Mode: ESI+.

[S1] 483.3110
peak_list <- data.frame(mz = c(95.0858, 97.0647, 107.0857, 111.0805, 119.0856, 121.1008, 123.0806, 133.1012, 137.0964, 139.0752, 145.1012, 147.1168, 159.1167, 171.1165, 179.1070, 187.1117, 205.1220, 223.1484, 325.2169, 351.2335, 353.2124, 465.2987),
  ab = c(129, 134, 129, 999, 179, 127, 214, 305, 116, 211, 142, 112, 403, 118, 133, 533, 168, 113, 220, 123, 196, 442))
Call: The ion is C30H43O5+. Likely class: Steroids and steroid derivatives. Retention 302 s.
Fragment ions: m/z 95.0858 C7H11+; m/z 97.0647 C6H9O+; m/z 107.0857 C8H11+; m/z 111.0805 C7H11O+; m/z 119.0856 C9H11+; m/z 123.0806 C8H11O+; m/z 133.1012 C10H13+; m/z 137.0964 C9H13O+; m/z 139.0752 C8H11O2+; m/z 145.1012 C11H13+; m/z 147.1168 C11H15+; m/z 159.1167 C12H15+; m/z 171.1165 C13H15+; m/z 179.1070 C11H15O2+; m/z 187.1117 C13H15O+; m/z 205.1220 C13H17O2+; m/z 223.1484 C17H19+; m/z 325.2169 C22H29O2+; m/z 351.2335 C24H31O2+; m/z 353.2124 C23H29O3+; m/z 465.2987 C30H41O4+ (loss of H2O)

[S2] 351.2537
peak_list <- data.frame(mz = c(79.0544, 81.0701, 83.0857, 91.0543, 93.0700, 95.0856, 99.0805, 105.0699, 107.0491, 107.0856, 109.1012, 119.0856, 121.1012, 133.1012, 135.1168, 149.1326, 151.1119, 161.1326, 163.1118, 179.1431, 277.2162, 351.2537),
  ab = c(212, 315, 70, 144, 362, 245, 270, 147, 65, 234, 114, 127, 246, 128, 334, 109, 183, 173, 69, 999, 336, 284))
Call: The ion is C21H35O4+. Retention 302 s.
Fragment ions: m/z 79.0544 C6H7+; m/z 81.0701 C6H9+; m/z 83.0857 C6H11+; m/z 91.0543 C7H7+; m/z 93.0700 C7H9+; m/z 95.0856 C7H11+; m/z 99.0805 C6H11O+; m/z 105.0699 C8H9+; m/z 107.0491 C7H7O+; m/z 107.0856 C8H11+; m/z 109.1012 C8H13+; m/z 119.0856 C9H11+; m/z 133.1012 C10H13+; m/z 135.1168 C10H15+; m/z 149.1326 C11H17+; m/z 151.1119 C10H15O+; m/z 161.1326 C12H17+; m/z 163.1118 C11H15O+; m/z 179.1431 C12H19O+; m/z 277.2162 C18H29O2+ (loss of C3H6O2); m/z 351.2537 C21H35O4+ precursor

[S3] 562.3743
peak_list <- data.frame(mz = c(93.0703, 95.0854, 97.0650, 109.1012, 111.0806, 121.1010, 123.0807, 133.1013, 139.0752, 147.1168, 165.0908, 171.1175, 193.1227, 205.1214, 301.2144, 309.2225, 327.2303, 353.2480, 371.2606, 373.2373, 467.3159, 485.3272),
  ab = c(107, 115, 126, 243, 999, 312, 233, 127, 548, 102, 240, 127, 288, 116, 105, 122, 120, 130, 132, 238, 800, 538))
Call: Likely formula C32H48O7 ([M+NH4]+, ion C32H52NO7+). Likely class: Steroids and steroid derivatives. Retention 302 s.
Chance of each structure for C32H48O7 [M+NH4]+: CC(=O)OC(C)(C)C=CC(=O)C(C)(O)C1C(O)CC2(C)C3CC=C4C(CC(=O)C(O)C4(C)C)C3(C)CCC12C, p=0.06; CC(=O)OC(C)(C)C=CC(=O)C(C)(O)C1C(O)CC2(C)C3CC=C4C(CC(O)CC4(C)C)C3(C)C(=O)CC12C, p=0.05; not listed, p=0.89
Fragment ions: m/z 93.0703 C7H9+; m/z 95.0854 C7H11+; m/z 97.0650 C6H9O+; m/z 109.1012 C8H13+; m/z 111.0806 C7H11O+; m/z 123.0807 C8H11O+; m/z 133.1013 C10H13+; m/z 139.0752 C8H11O2+; m/z 147.1168 C11H15+; m/z 165.0908 C10H13O2+; m/z 171.1175 C13H15+; m/z 193.1227 C12H17O2+; m/z 205.1214 C13H17O2+; m/z 309.2225 C22H29O+; m/z 353.2480 C24H33O2+; m/z 373.2373 C23H33O4+; m/z 467.3159 C30H43O4+ (loss of C2H9NO3); m/z 485.3272 C30H45O5+ (loss of C2H7NO2)

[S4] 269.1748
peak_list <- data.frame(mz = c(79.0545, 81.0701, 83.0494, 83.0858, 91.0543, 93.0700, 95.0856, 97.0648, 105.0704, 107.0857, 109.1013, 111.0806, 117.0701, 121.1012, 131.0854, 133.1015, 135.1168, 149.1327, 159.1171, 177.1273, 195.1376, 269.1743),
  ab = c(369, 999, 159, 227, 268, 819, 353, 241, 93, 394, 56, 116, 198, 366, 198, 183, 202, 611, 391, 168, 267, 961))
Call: The ion is C15H25O4+. Retention 303 s.
Fragment ions: m/z 79.0545 C6H7+; m/z 81.0701 C6H9+; m/z 83.0494 C5H7O+; m/z 83.0858 C6H11+; m/z 91.0543 C7H7+; m/z 93.0700 C7H9+; m/z 95.0856 C7H11+; m/z 97.0648 C6H9O+; m/z 105.0704 C8H9+; m/z 107.0857 C8H11+; m/z 109.1013 C8H13+; m/z 111.0806 C7H11O+; m/z 117.0701 C9H9+; m/z 131.0854 C10H11+; m/z 133.1015 C10H13+; m/z 135.1168 C10H15+; m/z 149.1327 C11H17+; m/z 159.1171 C12H15+; m/z 177.1273 C12H17O+ (loss of C3H8O3); m/z 195.1376 C12H19O2+ (loss of C3H6O2); m/z 269.1743 C15H25O4+ precursor

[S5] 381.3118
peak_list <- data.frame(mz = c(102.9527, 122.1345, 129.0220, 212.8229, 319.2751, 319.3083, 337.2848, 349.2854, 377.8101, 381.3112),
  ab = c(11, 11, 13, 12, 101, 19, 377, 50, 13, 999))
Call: The ion is C22H41N2O3+. Retention 303 s.
Fragment ions: m/z 319.2751 C20H35N2O+ (loss of C2H6O2); m/z 337.2848 C20H37N2O2+ (loss of C2H4O); m/z 349.2854 C21H37N2O2+ (loss of CH4O); m/z 381.3112 C22H41N2O3+ precursor

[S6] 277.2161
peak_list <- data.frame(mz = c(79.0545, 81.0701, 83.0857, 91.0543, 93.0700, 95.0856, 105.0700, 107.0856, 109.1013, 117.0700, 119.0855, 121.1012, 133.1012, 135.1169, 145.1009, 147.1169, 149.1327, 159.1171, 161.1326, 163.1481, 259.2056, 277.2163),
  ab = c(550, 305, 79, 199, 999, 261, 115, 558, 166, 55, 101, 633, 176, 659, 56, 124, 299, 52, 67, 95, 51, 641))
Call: The ion is C18H29O2+. Possibly formed in the source. Possibly an in-source product of S2. Retention 304 s.
Fragment ions: m/z 79.0545 C6H7+; m/z 81.0701 C6H9+; m/z 83.0857 C6H11+; m/z 91.0543 C7H7+; m/z 93.0700 C7H9+; m/z 95.0856 C7H11+; m/z 105.0700 C8H9+; m/z 107.0856 C8H11+; m/z 109.1013 C8H13+; m/z 117.0700 C9H9+; m/z 119.0855 C9H11+; m/z 133.1012 C10H13+; m/z 135.1169 C10H15+; m/z 145.1009 C11H13+; m/z 147.1169 C11H15+; m/z 149.1327 C11H17+; m/z 159.1171 C12H15+; m/z 161.1326 C12H17+; m/z 163.1481 C12H19+; m/z 259.2056 C18H27O+ (loss of H2O); m/z 277.2163 C18H29O2+ precursor

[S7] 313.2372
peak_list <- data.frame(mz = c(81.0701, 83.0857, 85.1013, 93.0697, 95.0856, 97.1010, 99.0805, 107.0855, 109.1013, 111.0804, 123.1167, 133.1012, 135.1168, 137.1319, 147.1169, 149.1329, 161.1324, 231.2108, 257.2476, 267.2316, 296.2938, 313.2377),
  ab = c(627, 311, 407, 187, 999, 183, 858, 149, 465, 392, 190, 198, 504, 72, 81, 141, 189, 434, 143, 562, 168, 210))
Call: The ion is C18H33O4+. Retention 304 s.
Fragment ions: m/z 81.0701 C6H9+; m/z 83.0857 C6H11+; m/z 85.1013 C6H13+; m/z 93.0697 C7H9+; m/z 95.0856 C7H11+; m/z 97.1010 C7H13+; m/z 99.0805 C6H11O+; m/z 107.0855 C8H11+; m/z 109.1013 C8H13+; m/z 111.0804 C7H11O+; m/z 123.1167 C9H15+; m/z 133.1012 C10H13+; m/z 135.1168 C10H15+; m/z 137.1319 C10H17+; m/z 147.1169 C11H15+; m/z 149.1329 C11H17+; m/z 161.1324 C12H17+; m/z 231.2108 C17H27+ (loss of CH6O4); m/z 257.2476 C16H33O2+ (loss of C2O2); m/z 267.2316 C17H31O2+ (loss of CH2O2); m/z 313.2377 C18H33O4+ precursor

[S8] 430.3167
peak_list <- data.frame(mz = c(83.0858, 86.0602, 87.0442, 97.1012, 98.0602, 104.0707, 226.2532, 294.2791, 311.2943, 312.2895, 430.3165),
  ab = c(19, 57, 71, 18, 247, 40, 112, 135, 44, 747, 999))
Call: Best ion formula, uncertain: C23H44NO6+. Retention 305 s.
Fragment ions: m/z 86.0602 C4H8NO+; m/z 87.0442 C4H7O2+; m/z 98.0602 C5H8NO+; m/z 104.0707 C4H10NO2+; m/z 226.2532 C15H32N+; m/z 294.2791 C19H36NO+; m/z 311.2943 C20H39O2+; m/z 312.2895 C19H38NO2+; m/z 430.3165 C23H44NO6+ precursor

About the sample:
Source: Cucumis melo
Mass spectrometer: Q Exactive
Preparation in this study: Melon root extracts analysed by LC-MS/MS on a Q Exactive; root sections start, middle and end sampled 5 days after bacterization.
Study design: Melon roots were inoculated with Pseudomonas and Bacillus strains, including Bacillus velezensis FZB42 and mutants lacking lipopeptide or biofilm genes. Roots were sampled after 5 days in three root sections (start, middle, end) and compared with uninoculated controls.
Time: 5 days
Material: root, start section
Project: bacterized roots
